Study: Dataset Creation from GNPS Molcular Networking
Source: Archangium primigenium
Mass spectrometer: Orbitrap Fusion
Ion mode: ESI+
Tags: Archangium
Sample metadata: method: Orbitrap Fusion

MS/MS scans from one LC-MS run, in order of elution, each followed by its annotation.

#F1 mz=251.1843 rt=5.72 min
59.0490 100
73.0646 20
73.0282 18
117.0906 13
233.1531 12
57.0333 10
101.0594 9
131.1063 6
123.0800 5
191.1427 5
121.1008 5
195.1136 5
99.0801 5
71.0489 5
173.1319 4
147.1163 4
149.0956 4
C12H27O5+; most likely C12H26O5 as [M+H]+. No structure assigned.
Fragment ions: 149.0956 C10H13O+; 147.1163 C11H15+; 131.1063 C7H15O2+; 123.0800 C8H11O+; 121.1008 C9H13+; 117.0906 C6H13O2+; 101.0594 C5H9O2+; 99.0801 C6H11O+; 73.0646 C4H9O+; 73.0282 C3H5O2+; 71.0489 C4H7O+; 59.0490 C3H7O+; 57.0333 C3H5O+

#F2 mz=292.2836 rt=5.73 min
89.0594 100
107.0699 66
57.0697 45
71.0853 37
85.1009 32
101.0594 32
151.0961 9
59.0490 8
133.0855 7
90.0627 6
C16H38NO3+; most likely C16H34O3 as [M+NH4]+. No structure assigned.
Fragment ions: 107.0699 C4H11O3+; 101.0594 C5H9O2+; 85.1009 C6H13+; 71.0853 C5H11+; 59.0490 C3H7O+; 57.0697 C4H9+
Candidates for C16H34O3 [M+NH4]+, with the chance of each: 33% 2-(2-dodecoxyethoxy)ethanol, CCCCCCCCCCCCOCCOCCO; 67% something else

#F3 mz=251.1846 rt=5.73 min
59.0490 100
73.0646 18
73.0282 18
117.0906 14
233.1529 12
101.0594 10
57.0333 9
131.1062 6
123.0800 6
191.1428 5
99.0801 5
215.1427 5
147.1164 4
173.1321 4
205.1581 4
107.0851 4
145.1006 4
C12H27O5+; most likely C12H26O5 as [M+H]+. No structure assigned.
Fragment ions: 147.1164 C11H15+; 131.1062 C7H15O2+; 123.0800 C8H11O+; 117.0906 C6H13O2+; 107.0851 C8H11+; 101.0594 C5H9O2+; 99.0801 C6H11O+; 73.0646 C4H9O+; 73.0282 C3H5O2+; 59.0490 C3H7O+; 57.0333 C3H5O+

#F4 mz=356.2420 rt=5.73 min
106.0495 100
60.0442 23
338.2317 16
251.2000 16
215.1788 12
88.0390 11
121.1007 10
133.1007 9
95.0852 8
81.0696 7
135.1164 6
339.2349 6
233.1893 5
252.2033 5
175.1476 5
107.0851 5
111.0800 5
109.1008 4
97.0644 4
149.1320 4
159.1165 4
Level 3: related to the [M+H-H2O]+ ion of 3-hydroxyhexadecanoyl serine, CCCCCCCCCCCCCC(O)CC(=O)NC(CO)C(=O)O, with +O -H2 (+13.9793 Da). Ion formula C19H34NO5+. The scaffold is a hypothesis.
Fragment ions: 338.2317 C19H32NO4+ loss of H2O; 251.2000 C16H27O2+; 233.1893 C16H25O+; 149.1320 C11H17+; 135.1164 C10H15+; 121.1007 C9H13+; 111.0800 C7H11O+; 109.1008 C8H13+; 107.0851 C8H11+; 106.0495 C3H8NO3+; 97.0644 C6H9O+; 95.0852 C7H11+; 88.0390 C3H6NO2+; 81.0696 C6H9+; 60.0442 C2H6NO+

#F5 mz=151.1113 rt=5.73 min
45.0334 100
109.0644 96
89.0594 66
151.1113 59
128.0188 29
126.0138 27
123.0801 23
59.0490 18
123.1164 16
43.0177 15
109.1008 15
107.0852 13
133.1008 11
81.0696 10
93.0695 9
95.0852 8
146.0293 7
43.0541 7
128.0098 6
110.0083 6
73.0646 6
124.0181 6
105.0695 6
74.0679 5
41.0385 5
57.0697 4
Ion formula C10H15O+; adduct and structure open.
Fragment ions: 151.1113 precursor; 123.1164 C9H15+ loss of CO; 123.0801 C8H11O+ loss of C2H4; 109.1008 C8H13+ loss of C2H2O; 109.0644 C7H9O+ loss of C3H6; 107.0852 C8H11+ loss of C2H4O; 105.0695 C8H9+ loss of C2H6O; 95.0852 C7H11+ loss of C3H4O; 93.0695 C7H9+ loss of C3H6O; 81.0696 C6H9+ loss of C4H6O; 73.0646 C4H9O+ loss of C6H6; 59.0490 C3H7O+ loss of C7H8; 57.0697 C4H9+ loss of C6H6O; 45.0334 C2H5O+; 43.0541 C3H7+; 43.0177 C2H3O+; 41.0385 C3H5+

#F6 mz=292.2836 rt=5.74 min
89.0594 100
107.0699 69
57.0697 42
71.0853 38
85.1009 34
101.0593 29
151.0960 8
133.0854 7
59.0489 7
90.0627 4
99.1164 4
C16H38NO3+; most likely C16H34O3 as [M+NH4]+. No structure assigned.
Fragment ions: 107.0699 C4H11O3+; 101.0593 C5H9O2+; 99.1164 C7H15+; 85.1009 C6H13+; 71.0853 C5H11+; 59.0489 C3H7O+; 57.0697 C4H9+
Candidates for C16H34O3 [M+NH4]+, with the chance of each: 10% 2-(2-dodecoxyethoxy)ethanol, CCCCCCCCCCCCOCCOCCO; 90% something else

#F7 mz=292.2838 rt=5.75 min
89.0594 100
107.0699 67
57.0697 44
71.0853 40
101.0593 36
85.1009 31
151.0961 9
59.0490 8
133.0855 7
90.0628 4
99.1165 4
C16H38NO3+; most likely C16H34O3 as [M+NH4]+. No structure assigned.
Fragment ions: 107.0699 C4H11O3+; 101.0593 C5H9O2+; 99.1165 C7H15+; 85.1009 C6H13+; 71.0853 C5H11+; 59.0490 C3H7O+; 57.0697 C4H9+
Candidates for C16H34O3 [M+NH4]+, with the chance of each: 10% 2-(2-dodecoxyethoxy)ethanol, CCCCCCCCCCCCOCCOCCO; 90% something else

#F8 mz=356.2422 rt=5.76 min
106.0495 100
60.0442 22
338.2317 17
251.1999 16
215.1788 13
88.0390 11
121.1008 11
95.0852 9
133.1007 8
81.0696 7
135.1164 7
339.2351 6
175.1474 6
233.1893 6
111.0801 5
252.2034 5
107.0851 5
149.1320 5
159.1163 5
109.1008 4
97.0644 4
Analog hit: FA 15:1 amide of serine | [M+H]+ | delta +27.9949 | +CO. Ion C19H34NO5+, neutral C19H33NO5. The formula is firmer than the structure.
Fragment ions: 338.2317 C19H32NO4+ loss of H2O; 251.1999 C16H27O2+; 233.1893 C16H25O+; 149.1320 C11H17+; 135.1164 C10H15+; 121.1008 C9H13+; 111.0801 C7H11O+; 109.1008 C8H13+; 107.0851 C8H11+; 106.0495 C3H8NO3+; 97.0644 C6H9O+; 95.0852 C7H11+; 88.0390 C3H6NO2+; 81.0696 C6H9+

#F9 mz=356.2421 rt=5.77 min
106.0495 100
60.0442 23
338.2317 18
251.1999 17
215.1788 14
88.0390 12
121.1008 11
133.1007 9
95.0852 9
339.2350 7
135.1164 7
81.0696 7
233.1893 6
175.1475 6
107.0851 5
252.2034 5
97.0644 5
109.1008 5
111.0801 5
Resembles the [M+H-H2O]+ spectrum of 3-hydroxyhexadecanoyl serine (CCCCCCCCCCCCCC(O)CC(=O)NC(CO)C(=O)O, m/z 342.2639); the precursor differs by +O -H2. Ion formula C19H34NO5+. The formula is firmer than the structure.
Fragment ions: 338.2317 C19H32NO4+ loss of H2O; 251.1999 C16H27O2+; 233.1893 C16H25O+; 135.1164 C10H15+; 121.1008 C9H13+; 111.0801 C7H11O+; 109.1008 C8H13+; 107.0851 C8H11+; 106.0495 C3H8NO3+; 97.0644 C6H9O+; 95.0852 C7H11+; 88.0390 C3H6NO2+; 81.0696 C6H9+; 60.0442 C2H6NO+

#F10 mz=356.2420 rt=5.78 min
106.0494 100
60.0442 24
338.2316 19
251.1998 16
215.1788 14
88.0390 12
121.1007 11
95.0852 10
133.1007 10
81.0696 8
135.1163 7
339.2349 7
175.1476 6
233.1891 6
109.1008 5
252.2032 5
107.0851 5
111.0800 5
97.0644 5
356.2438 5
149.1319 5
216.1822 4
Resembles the [M+H-H2O]+ spectrum of 3-hydroxyhexadecanoyl serine (CCCCCCCCCCCCCC(O)CC(=O)NC(CO)C(=O)O, m/z 342.2639); the precursor differs by +O -H2. That gives C19H34NO5+. The formula is firmer than the structure.
Fragment ions: 356.2438 precursor; 338.2316 C19H32NO4+ loss of H2O; 251.1998 C16H27O2+; 233.1891 C16H25O+; 149.1319 C11H17+; 135.1163 C10H15+; 121.1007 C9H13+; 111.0800 C7H11O+; 109.1008 C8H13+; 107.0851 C8H11+; 106.0494 C3H8NO3+; 97.0644 C6H9O+; 95.0852 C7H11+; 88.0390 C3H6NO2+; 81.0696 C6H9+; 60.0442 C2H6NO+

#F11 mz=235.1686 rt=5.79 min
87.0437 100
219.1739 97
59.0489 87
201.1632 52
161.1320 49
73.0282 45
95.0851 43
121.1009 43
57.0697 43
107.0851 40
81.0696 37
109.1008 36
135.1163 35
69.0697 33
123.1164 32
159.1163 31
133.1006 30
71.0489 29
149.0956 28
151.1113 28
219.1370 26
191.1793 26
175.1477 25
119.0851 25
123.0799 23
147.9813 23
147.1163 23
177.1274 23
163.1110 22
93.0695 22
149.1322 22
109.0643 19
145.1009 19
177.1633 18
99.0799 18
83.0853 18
C15H23O2+; most likely C15H22O2 as [M+H]+. No structure assigned.
Fragment ions: 219.1370 C14H19O2+ loss of CH4; 191.1793 C14H23+ loss of CO2; 177.1633 C13H21+ loss of C2H2O2; 177.1274 C12H17O+ loss of C3H6O; 175.1477 C13H19+ loss of C2H4O2; 163.1110 C11H15O+ loss of C4H8O; 161.1320 C12H17+ loss of C3H6O2; 159.1163 C12H15+ loss of C3H8O2; 151.1113 C10H15O+ loss of C5H8O; 149.1322 C11H17+ loss of C4H6O2; 149.0956 C10H13O+ loss of C5H10O; 147.1163 C11H15+ loss of C4H8O2; 145.1009 C11H13+ loss of C4H10O2; 135.1163 C10H15+; 123.1164 C9H15+; 123.0799 C8H11O+; 121.1009 C9H13+; 119.0851 C9H11+; 109.1008 C8H13+; 109.0643 C7H9O+; 107.0851 C8H11+; 99.0799 C6H11O+; 95.0851 C7H11+; 93.0695 C7H9+; 87.0437 C4H7O2+; 83.0853 C6H11+; 81.0696 C6H9+; 73.0282 C3H5O2+; 71.0489 C4H7O+; 69.0697 C5H9+; 59.0489 C3H7O+; 57.0697 C4H9+

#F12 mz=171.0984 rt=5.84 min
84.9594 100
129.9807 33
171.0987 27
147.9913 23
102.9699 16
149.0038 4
Unknown.

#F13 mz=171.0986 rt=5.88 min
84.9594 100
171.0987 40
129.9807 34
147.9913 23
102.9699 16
No confident match or formula.

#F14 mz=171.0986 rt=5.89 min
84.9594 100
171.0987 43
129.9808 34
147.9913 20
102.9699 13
Unassigned.

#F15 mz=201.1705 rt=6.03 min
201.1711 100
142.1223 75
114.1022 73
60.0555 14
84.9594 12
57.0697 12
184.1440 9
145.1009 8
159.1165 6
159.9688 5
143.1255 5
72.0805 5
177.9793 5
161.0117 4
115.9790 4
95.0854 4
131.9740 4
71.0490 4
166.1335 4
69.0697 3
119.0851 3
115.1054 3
C9H21N4O+; most likely C9H20N4O as [M+H]+. No structure assigned.
Fragment ions: 201.1711 precursor; 184.1440 C9H18N3O+ loss of NH3; 166.1335 C9H16N3+ loss of H2O + NH3; 142.1223 C8H16NO+ loss of CH5N3; 114.1022 C5H12N3+ loss of C4H9NO; 95.0854 C7H11+; 72.0805 C4H10N+; 71.0490 C4H7O+; 69.0697 C5H9+; 57.0697 C4H9+

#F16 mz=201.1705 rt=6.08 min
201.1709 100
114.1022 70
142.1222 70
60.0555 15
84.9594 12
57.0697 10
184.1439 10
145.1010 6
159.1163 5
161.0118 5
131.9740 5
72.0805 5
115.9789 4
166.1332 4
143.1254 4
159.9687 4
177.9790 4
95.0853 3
Level 3: related to the [M+NH4]+ ion of a known compound, CC(O)CNCCc1c[nH]cn1, with +CH2 (+14.0157 Da). Formula C9H17N3O, [M+NH4]+. The scaffold is a hypothesis.
Fragment ions: 201.1709 precursor; 184.1439 C9H18N3O+ loss of NH3; 166.1332 C9H16N3+ loss of H2O + NH3; 142.1222 C8H16NO+ loss of CH5N3; 114.1022 C5H12N3+ loss of C4H9NO; 72.0805 C4H10N+

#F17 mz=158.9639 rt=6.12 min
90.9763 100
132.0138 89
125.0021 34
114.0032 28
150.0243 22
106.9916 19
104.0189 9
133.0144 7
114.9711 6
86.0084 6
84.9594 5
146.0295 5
Unknown.

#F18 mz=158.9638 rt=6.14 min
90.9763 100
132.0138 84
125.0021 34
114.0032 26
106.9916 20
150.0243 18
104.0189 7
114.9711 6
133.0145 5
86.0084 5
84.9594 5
No confident match or formula.
